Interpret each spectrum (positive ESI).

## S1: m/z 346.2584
strong (>30%): 83.0857 [C6H11+] 125.0961 193.1224 211.1329 293.2105 [C18H29O3+ (loss of 2 H2O + NH3)]
medium (5-30%): 55.0548 [C4H7+] 67.0546 [C5H7+] 71.0858 [C5H11+] 81.0338 [C5H5O+] 81.0701 [C6H9+] 93.0699 [C7H9+] 95.0492 [C6H7O+] 95.0856 [C7H11+] 97.1012 [C7H13+] 99.0807 [C6H11O+] 107.0856 [C8H11+] 109.1013 [C8H13+] 111.0806 [C7H11O+] 121.1011 133.1014 139.1118 [C9H15O+] 147.1168 [C11H15+] 153.0911 [C9H13O2+] 163.1119 [C11H15O+] 175.1118 [C12H15O+] 189.1123 [C9H17O4+] 275.2005 [C18H27O2+ (loss of H9NO3)] 311.2206 [C18H31O4+ (loss of H2O + NH3)]
ID: C18H36NO5+; most likely C18H32O5 as [M+NH4]+. No structure assigned. Estimated probability 0.98. RT 241 s.

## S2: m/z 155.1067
strong (>30%): 67.0546 [C5H7+ (loss of C4H8O2)] 109.1012 [C8H13+ (loss of CH2O2)]
medium (5-30%): 55.0548 [C4H7+] 69.0702 [C5H9+ (loss of C4H6O2)] 81.0337 [C5H5O+ (loss of C4H10O)] 81.0701 [C6H9+ (loss of C3H6O2)] 95.0491 [C6H7O+ (loss of C3H8O)] 95.0855 [C7H11+ (loss of C2H4O2)] 99.0440 [C5H7O2+ (loss of C4H8)] 113.9637 137.0961 [C9H13O+ (loss of H2O)]
weak (<5%): 57.0704 69.0338 [C4H5O+ (loss of C5H10O)] 71.0495 [C4H7O+ (loss of C5H8O)] 72.9374 93.0699 [C7H9+ (loss of C2H6O2)] 107.0856 109.0648 110.1044 119.0855 131.9742 155.1066 [C9H15O2+ (precursor)]
ID: The ion is C9H15O2+. Estimated probability 1.00. RT 242 s.

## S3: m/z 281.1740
strong (>30%): 55.0548 [C4H7+] 67.0547 [C5H7+] 71.0494 [C4H7O+] 71.0859 [C5H11+] 81.0701 [C6H9+] 93.0699 [C7H9+] 95.0856 [C7H11+] 97.0650 [C6H9O+] 99.0440 [C5H7O2+] 99.0805 [C6H11O+] 107.0855 [C8H11+] 109.0648 [C7H9O+] 109.1013 [C8H13+] 111.0805 [C7H11O+] 119.0857 [C9H11+] 121.1012 123.0805 125.0962 133.1012 135.1169 137.0961 [C9H13O+] 159.1172 [C12H15+] 229.0741 263.1644 [C16H23O3+ (loss of H2O)] 263.2000 281.1733 [C16H25O4+ (precursor)]
medium (5-30%): 69.0703 [C5H9+] 147.1170 [C11H15+]
ID: The ion is C16H25O4+. Estimated probability 0.98. RT 243 s.

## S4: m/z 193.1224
strong (>30%): 56.9652 81.0337 [C5H5O+] 93.0699 [C7H9+] 95.0491 [C6H7O+ (loss of C6H10O)] 105.0700 [C8H9+ (loss of C4H8O2)] 107.0854 [C8H11+ (loss of C4H6O2)] 119.0491 [C8H7O+ (loss of C4H10O)] 119.0855 [C9H11+ (loss of C3H6O2)] 133.0647 [C9H9O+ (loss of C3H8O)] 133.1012 135.0443 [C8H7O2+ (loss of C4H10)] 135.1167 147.1169 [C11H15+ (loss of CH2O2)] 150.0620 175.1121 [C12H15O+ (loss of H2O)] 175.1481 193.1223 [C12H17O2+ (precursor)]
medium (5-30%): 79.0544 [C6H7+] 81.0701 [C6H9+] 83.0857 [C6H11+] 91.0542 [C7H7+] 95.0851 [C7H11+ (loss of C5H6O2)] 128.0193 131.0853 [C10H11+ (loss of C2H6O2)] 135.0805 [C9H11O+ (loss of C3H6O)] 141.0565 151.1118 [C10H15O+ (loss of C2H2O)] 161.0599
ID: The ion is C12H17O2+. Estimated probability 1.00. RT 244 s.

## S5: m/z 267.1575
strong (>30%): 71.0859 [C5H11+] 81.0700 [C6H9+] 93.0699 [C7H9+] 95.0857 [C7H11+] 99.0442 [C5H7O2+] 99.0805 [C6H11O+] 105.0701 [C8H9+] 107.0855 [C8H11+] 109.1011 [C8H13+] 121.1013 123.0804 133.1011 151.1119 [C10H15O+] 181.1225 [C11H17O2+ (loss of C4H6O2)] 209.1167 [C12H17O3+ (loss of C3H6O)] 231.1379 [C15H19O2+ (loss of 2 H2O)] 249.1480 [C15H21O3+ (loss of H2O)] 249.1851 267.1573 [C15H23O4+ (precursor)]
medium (5-30%): 57.0704 [C4H9+] 67.0546 [C5H7+] 85.0650 [C5H9O+] 109.0649 [C7H9O+] 111.0802 [C7H11O+] 119.0856 [C9H11+] 135.0805 [C9H11O+] 149.0959 [C10H13O+] 163.1114 [C11H15O+]
ID: The ion is C15H23O4+. Estimated probability 1.00. RT 245 s.
Structure candidates, most likely first: CC1=COC2OC3(C)CCC4C(C)CCC1C24OO3 as [M+H]+, p=0.08; Dihydroartemisinin, CC1CCC2C(C)C(O)OC3OC4(C)CCC1C32OO4 as [M+H-H2O]+, p=0.06; not listed, p=0.86

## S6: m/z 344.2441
strong (>30%): 81.0701 [C6H9+] 93.0699 [C7H9+] 95.0856 [C7H11+] 107.0855 [C8H11+] 121.1012 125.0961 167.1067 [C10H15O2+] 273.1844 [C18H25O2+ (loss of H9NO3)] 291.1949 [C18H27O3+ (loss of 2 H2O + NH3)] 309.2048 [C18H29O4+ (loss of H2O + NH3)]
medium (5-30%): 59.0497 [C3H7O+] 71.0859 [C5H11+] 79.0544 [C6H7+] 83.0857 [C6H11+] 97.0648 [C6H9O+] 97.1012 [C7H13+] 99.0806 [C6H11O+] 109.1012 [C8H13+] 119.0855 [C9H11+] 123.0805 133.1011 137.0960 [C9H13O+] 139.0753 [C8H11O2+] 147.1167 [C11H15+] 149.0962 [C10H13O+] 175.1116 [C12H15O+] 189.1121 [C9H17O4+] 223.1333
ID: C18H34NO5+; most likely C18H30O5 as [M+NH4]+. No structure assigned. Estimated probability 0.97. RT 245 s.

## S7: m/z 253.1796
strong (>30%): 55.0548 [C4H7+] 57.0704 [C4H9+] 67.0546 [C5H7+] 69.0702 [C5H9+] 71.0859 [C5H11+] 81.0701 [C6H9+] 83.0856 [C6H11+] 93.0700 [C7H9+] 95.0856 [C7H11+] 97.0648 [C6H9O+] 97.1012 [C7H13+] 99.0441 [C5H7O2+] 99.0803 [C6H11O+] 105.0698 [C8H9+] 107.0856 [C8H11+] 109.1012 [C8H13+] 119.0856 [C9H11+] 121.1013 123.0803 133.1012 135.1168 147.1169 [C11H15+] 149.1326 [C11H17+] 175.1480 [C13H19+ (loss of C2H6O3)] 217.1954 235.1326 235.1694 [C15H23O2+ (loss of H2O)] 253.1783 [C15H25O3+ (precursor)]
ID: The ion is C15H25O3+. Estimated probability 0.99. RT 245 s.

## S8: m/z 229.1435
strong (>30%): 81.0337 [C5H5O+] 83.0857 [C6H11+] 95.0856 [C7H11+] 99.0441 [C5H7O2+] 109.1013 [C8H13+] 193.1223 [C12H17O2+ (loss of 2 H2O)] 211.1329 [C12H19O3+ (loss of H2O)]
medium (5-30%): 55.0547 [C4H7+] 67.0546 [C5H7+] 69.0702 [C5H9+] 79.0545 [C6H7+] 81.0700 [C6H9+] 83.0492 [C5H7O+] 85.0285 [C4H5O2+] 91.0542 [C7H7+] 93.0700 [C7H9+] 95.0492 [C6H7O+] 97.1013 [C7H13+] 105.0700 [C8H9+] 107.0492 [C7H7O+] 111.0805 [C7H11O+] 119.0857 [C9H11+] 131.0856 [C10H11+ (loss of C2H10O4)] 133.1012 147.1168 [C11H15+ (loss of CH6O4)] 157.1013 [C12H13+ (loss of H8O4)] 175.1117 [C12H15O+ (loss of 3 H2O)] 175.1481
ID: The ion is C12H21O4+. Estimated probability 1.00. RT 246 s.

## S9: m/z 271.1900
strong (>30%): 59.0496 67.0546 [C5H7+] 69.0702 [C5H9+] 81.0701 [C6H9+] 83.0857 [C6H11+] 93.0699 [C7H9+] 95.0856 [C7H11+] 97.1012 [C7H13+] 107.0855 [C8H11+] 109.1013 [C8H13+] 119.0855 [C9H11+] 121.1013 133.1012 135.1169 147.1169 [C11H15+] 217.1954
medium (5-30%): 55.0548 [C4H7+] 57.0703 [C4H9+] 99.0804 105.0699 [C8H9+] 111.0805 [C7H11O+] 111.1169 123.1167 [C9H15+] 127.1117 137.0962 [C9H13O+] 151.1117 [C10H15O+] 161.1326 [C12H17+] 235.2053
ID: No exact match. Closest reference: Nephrosteranic acid, CCCCCCCCCCCC1OC(=O)C(C)C1C(=O)O ([M+H]+ 299.2217), shifted by -28.0313 (-C2H4). (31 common, 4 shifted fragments) Ion C15H27O4+, neutral C15H26O4. Probably C2H4 fewer (chain two carbons shorter); the site is not known. Treat the relationship as a lead only. RT 247 s.

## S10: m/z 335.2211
strong (>30%): 83.0857 [C6H11+] 129.0909 [C7H13O2+] 175.0967 [C8H15O4+] 335.2197 [C20H31O4+ (precursor)]
medium (5-30%): 55.0548 [C4H7+] 69.0703 [C5H9+] 81.0699 [C6H9+] 85.0650 [C5H9O+] 93.0700 [C7H9+] 95.0858 [C7H11+] 97.1010 [C7H13+] 107.0856 [C8H11+] 109.0649 [C7H9O+] 109.1014 [C8H13+] 111.0805 [C7H11O+] 119.0855 [C9H11+] 121.1009 123.0804 125.0961 130.0944 151.1114 [C10H15O+] 157.0861 [C8H13O3+] 165.0526 176.0998 189.1121 [C9H17O4+] 207.0993 221.0782 317.2102 [C20H29O3+ (loss of H2O)]
ID: Best ion formula, uncertain: C20H31O4+. Estimated probability 0.64. RT 247 s.

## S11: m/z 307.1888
strong (>30%): 71.0495 [C4H7O+] 93.0699 [C7H9+] 99.0441 [C5H7O2+] 123.0804 193.1221 [C12H17O2+] 273.1847 291.1945
medium (5-30%): 67.0546 [C5H7+] 71.0858 [C5H11+] 81.0700 [C6H9+] 95.0855 [C7H11+] 99.0804 [C6H11O+] 105.0699 [C8H9+] 107.0855 [C8H11+] 109.0648 [C7H9O+] 109.1012 [C8H13+] 119.0855 [C9H11+] 121.1010 125.0962 133.1011 135.0803 [C9H11O+] 137.0960 [C9H13O+] 147.1167 [C11H15+] 149.0962 [C10H13O+] 151.1118 [C10H15O+] 163.1119 [C11H15O+] 165.0911 [C10H13O2+] 245.1899 [C17H25O+ (loss of CH2O3)]
ID: The ion is C18H27O4+. Estimated probability 0.93. RT 248 s.

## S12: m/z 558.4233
strong (>30%): 59.0496 [C3H7O+] 117.0911 [C6H13O2+]
medium (5-30%): 57.0340 [C3H5O+] 175.1331 [C9H19O3+]
weak (<5%): 99.0805 107.0857 115.0753 125.0961 143.1064 233.1747 [C12H25O4+] 447.3455
ID: PPG (9), CC(O)COC(C)COC(C)COC(C)COC(C)COC(C)COC(C)COC(C)COC(C)CO; C27H56O10, [M+NH4]+. No standard was run. Likely class: Organooxygen compounds. Estimated probability 0.91. RT 249 s.
Structure candidates for C27H56O10 [M+NH4]+, most likely first: PPG (9), CC(O)COC(C)COC(C)COC(C)COC(C)COC(C)COC(C)COC(C)COC(C)CO, p=0.91; not listed, p=0.09

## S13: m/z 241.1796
strong (>30%): 71.0858 [C5H11+] 99.0805 [C6H11O+] 107.0856 [C8H11+] 125.0961
medium (5-30%): 55.0548 [C4H7+] 57.0703 69.0701 [C5H9+] 71.0497 81.0701 [C6H9+] 83.0492 [C5H7O+] 83.0857 [C6H11+] 85.0650 93.0699 [C7H9+] 95.0855 [C7H11+] 97.1010 [C7H13+] 99.0441 109.1012 [C8H13+] 121.1012 139.1117 143.1066 181.1585 223.1691 [C14H23O2+ (loss of H2O)]
weak (<5%): 67.0547 [C5H7+] 79.0544 [C6H7+] 111.0805 123.0803 135.1170 223.1326
ID: Level 3: related to FA 18:3;O, with -C4H6 (-54.0470 Da). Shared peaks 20, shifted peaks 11. Ion C14H25O3+, neutral C14H24O3. Treat the relationship as a lead only. RT 250 s.

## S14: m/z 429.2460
strong (>30%): 97.1012 [C7H13+] 121.1012 125.0961 133.0648 [C9H9O+] 139.1117 [C9H15O+] 189.1122 [C9H17O4+]
medium (5-30%): 55.0548 [C4H7+] 67.0546 [C5H7+] 69.0338 [C4H5O+] 69.0702 [C5H9+] 79.0545 [C6H7+] 81.0701 [C6H9+] 83.0493 [C5H7O+] 83.0856 [C6H11+] 93.0699 [C7H9+] 95.0856 [C7H11+] 97.0648 [C6H9O+] 99.0439 [C5H7O2+] 107.0855 [C8H11+] 109.1012 [C8H13+] 123.0804 149.0959 [C10H13O+] 171.1015 [C9H15O3+] 203.1277 [C10H19O4+] 227.1280 [C12H19O4+] 241.1434 [C13H21O4+] 411.2375 [C22H35O7+ (loss of H2O)] 429.2452 [C22H37O8+ (precursor)]
ID: The ion is C22H37O8+. Estimated probability 0.98. RT 250 s.

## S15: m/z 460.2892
strong (>30%): 163.1118 [C11H15O+] 217.1437 [C11H21O4+] 227.1279 [C12H19O4+] 283.1534 [C15H23O5+] 425.2533 [C23H37O7+ (loss of H2O + NH3)]
medium (5-30%): 55.0548 [C4H7+] 59.0496 [C3H7O+] 71.0494 [C4H7O+] 79.0545 [C6H7+] 81.0700 [C6H9+] 83.0494 [C5H7O+] 83.0858 [C6H11+] 93.0699 [C7H9+] 95.0855 [C7H11+] 97.1013 [C7H13+] 99.0441 [C5H7O2+] 107.0857 [C8H11+] 109.0649 [C7H9O+] 109.1013 [C8H13+] 119.0857 [C9H11+] 121.1013 123.0803 125.0962 135.1169 143.1067 [C8H15O2+] 145.1011 [C11H13+] 181.1221 [C11H17O2+] 415.1451
ID: C23H42NO8+; most likely C23H38O8 as [M+NH4]+. No structure assigned. Estimated probability 0.99. RT 251 s.

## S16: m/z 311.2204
strong (>30%): 71.0858 [C5H11+] 81.0700 [C6H9+] 93.0699 [C7H9+] 95.0855 [C7H11+] 99.0804 [C6H11O+] 107.0855 [C8H11+] 109.1012 [C8H13+] 127.1117 [C8H15O+] 133.1011 141.0908 [C8H13O2+] 149.0960 [C10H13O+] 155.1067 [C9H15O2+] 179.1065 [C11H15O2+] 275.1999 [C18H27O2+ (loss of 2 H2O)] 293.2101 [C18H29O3+ (loss of H2O)]
medium (5-30%): 67.0546 [C5H7+] 83.0856 [C6H11+] 99.0440 [C5H7O2+] 105.0698 [C8H9+] 111.0804 [C7H11O+] 119.0855 [C9H11+] 121.1013 125.0960 137.0958 [C9H13O+] 151.1119 [C10H15O+] 159.1169 [C12H15+] 177.1273 [C12H17O+] 257.1898 [C18H25O+ (loss of 3 H2O)]
ID: The ion is C18H31O4+. Estimated probability 1.00. RT 253 s.

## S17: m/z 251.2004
strong (>30%): 67.0546 [C5H7+] 81.0700 [C6H9+] 93.0699 [C7H9+] 95.0856 [C7H11+] 105.0701 [C8H9+] 107.0856 [C8H11+] 109.1012 [C8H13+] 119.0856 [C9H11+] 121.1011 133.1010 147.1169 [C11H15+] 206.1539 233.1541 251.2007 [C16H27O2+ (precursor)]
medium (5-30%): 59.0496 [C3H7O+] 69.0702 [C5H9+] 71.0495 [C4H7O+] 79.0543 [C6H7+] 83.0855 [C6H11+] 85.0649 [C5H9O+] 91.0541 [C7H7+] 109.0649 [C7H9O+] 123.0805 131.0855 [C10H11+] 135.0803 [C9H11O+] 145.1010 173.1323 [C13H17+ (loss of C3H10O2)] 233.1896 [C16H25O+ (loss of H2O)]
ID: The ion is C16H27O2+. Estimated probability 1.00. RT 254 s.

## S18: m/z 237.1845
strong (>30%): 71.0495 [C4H7O+] 81.0700 [C6H9+] 95.0856 [C7H11+] 107.0855 [C8H11+] 109.0648 [C7H9O+] 109.1012 [C8H13+] 127.1117 [C8H15O+] 133.1012 145.1012 151.1118 [C10H15O+ (loss of C5H10O)]
medium (5-30%): 67.0546 [C5H7+] 69.0339 [C4H5O+] 69.0703 [C5H9+] 71.0858 [C5H11+] 93.0700 [C7H9+] 99.0441 [C5H7O2+] 99.0805 [C6H11O+] 105.0701 [C8H9+] 121.1012 123.1168 [C9H15+] 125.0960 135.1166 155.1066 [C9H15O2+ (loss of C6H10)] 191.1428 [C13H19O+ (loss of C2H6O)] 201.1635 [C15H21+ (loss of 2 H2O)] 219.1373 219.1740 [C15H23O+ (loss of H2O)] 237.1843 [C15H25O2+ (precursor)]
ID: The ion is C15H25O2+. Estimated probability 1.00. RT 255 s.

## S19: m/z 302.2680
strong (>30%): 60.0449 [C2H6NO+]
medium (5-30%): 67.0546 [C5H7+] 95.0855 [C7H11+] 236.2372 [C16H30N+ (loss of CH6O3)] 266.2475 [C17H32NO+ (loss of 2 H2O)]
weak (<5%): 57.0704 69.0702 71.0858 81.0701 [C6H9+] 83.0857 109.1012 246.2217 248.2375 264.2319 267.1957
ID: The ion is C17H36NO3+. Estimated probability 1.00. RT 256 s.

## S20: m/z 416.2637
strong (>30%): 99.0441 [C5H7O2+] 101.0597 [C5H9O2+] 133.1012 175.1118 [C12H15O+] 193.1223 [C12H17O2+] 211.1330 [C12H19O3+]
medium (5-30%): 55.0548 [C4H7+] 67.0546 [C5H7+] 71.0494 [C4H7O+] 81.0701 [C6H9+] 83.0856 [C6H11+] 85.0649 [C5H9O+] 93.0700 [C7H9+] 95.0856 [C7H11+] 97.1012 [C7H13+] 105.0698 [C8H9+] 107.0857 [C8H11+] 109.1013 [C8H13+] 113.0597 [C6H9O2+] 119.0856 [C9H11+] 125.0962 129.0547 [C6H9O3+] 147.1170 [C11H15+] 151.1124 [C10H15O+] 157.1013 [C12H13+] 165.1275 [C11H17O+] 189.1122 [C9H17O4+] 227.1279 [C12H19O4+]
ID: C21H38NO7+; most likely C21H34O7 as [M+NH4]+. No structure assigned. Estimated probability 0.97. RT 257 s.

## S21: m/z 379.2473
strong (>30%): 107.0855 [C8H11+] 121.1011 125.0961 209.1173 [C12H17O3+] 379.2460 [C22H35O5+ (precursor)]
medium (5-30%): 69.0702 [C5H9+] 71.0494 [C4H7O+] 81.0700 [C6H9+] 93.0700 [C7H9+] 95.0856 [C7H11+] 97.0647 [C6H9O+] 99.0441 [C5H7O2+] 99.0805 [C6H11O+] 105.0698 [C8H9+] 109.0650 [C7H9O+] 109.1013 [C8H13+] 119.0854 [C9H11+] 123.0806 125.0596 [C7H9O2+] 127.1118 [C8H15O+] 133.1013 135.1165 145.1013 [C11H13+] 147.1169 [C11H15+] 149.0962 [C10H13O+] 149.1328 [C11H17+] 163.1120 [C11H15O+] 183.1381 [C11H19O2+]
ID: The ion is C22H35O5+. Estimated probability 1.00. RT 257 s.

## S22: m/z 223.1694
strong (>30%): 69.0700 [C5H9+] 71.0495 [C4H7O+] 81.0700 [C6H9+] 93.0699 [C7H9+] 95.0490 [C6H7O+] 95.0855 [C7H11+] 99.0440 [C5H7O2+] 99.0804 [C6H11O+] 107.0855 [C8H11+] 109.0649 [C7H9O+] 109.1011 [C8H13+] 113.9636 119.0857 [C9H11+] 121.1011 123.0804 135.0808 [C9H11O+ (loss of C5H12O)] 135.1168 141.9586 147.1168 [C11H15+ (loss of C3H8O2)] 155.9748 159.9693 163.1122 [C11H15O+ (loss of C3H8O)] 163.1484 [C12H19+ (loss of C2H4O2)] 165.1274 [C11H17O+ (loss of C3H6O)] 177.1637 [C13H21+ (loss of CH2O2)] 205.1215 205.1593 [C14H21O+ (loss of H2O)] 223.1685 [C14H23O2+ (precursor)]
ID: The ion is C14H23O2+. Estimated probability 1.00. RT 259 s.

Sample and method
Organism or sample type: Homo sapiens
Instrument: Q Exactive
Preparation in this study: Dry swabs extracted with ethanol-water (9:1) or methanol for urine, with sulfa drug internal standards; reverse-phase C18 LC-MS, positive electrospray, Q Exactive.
Sample metadata: clinical group: healthy; method: C18 positive ESI, Q Exactive; extract: ethanol-water (9:1); material: anal region
Data set: Amerindians UrbanizationGradient
